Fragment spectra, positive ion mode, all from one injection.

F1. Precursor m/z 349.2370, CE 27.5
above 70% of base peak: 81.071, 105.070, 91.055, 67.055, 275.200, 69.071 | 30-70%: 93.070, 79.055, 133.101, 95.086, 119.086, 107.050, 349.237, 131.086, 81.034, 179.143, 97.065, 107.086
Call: Ion formula C21H33O4+; adduct and structure open. (p = 1.00).

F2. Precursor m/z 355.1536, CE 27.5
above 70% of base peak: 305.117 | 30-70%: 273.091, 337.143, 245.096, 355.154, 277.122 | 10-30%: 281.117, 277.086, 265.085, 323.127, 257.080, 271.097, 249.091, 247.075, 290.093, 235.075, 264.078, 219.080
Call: Ion formula C21H23O5+; adduct and structure open. (p = 1.00).

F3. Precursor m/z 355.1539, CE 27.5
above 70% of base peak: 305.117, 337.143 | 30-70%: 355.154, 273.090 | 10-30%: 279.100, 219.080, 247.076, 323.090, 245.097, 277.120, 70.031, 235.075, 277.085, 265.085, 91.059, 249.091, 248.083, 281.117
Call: Ion formula C21H23O5+; adduct and structure open. (p = 1.00).
Ranked candidates for C21H22O5 [M+H]+: COC1=CC(=O)CCc2cc(O)c(OC)c(c2)-c2cc(ccc2O)CC1, p=6%; COc1c2cc(c(OC)c1O)Oc1ccc(cc1)CCC(O)C=CC=C2, p=5%; not listed, p=89%

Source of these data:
Species named by the depositors: Morella rubra
Instrument: Q Exactive
Study: Reference metabolome of Morella rubra, several tissues, redundant spectra removed
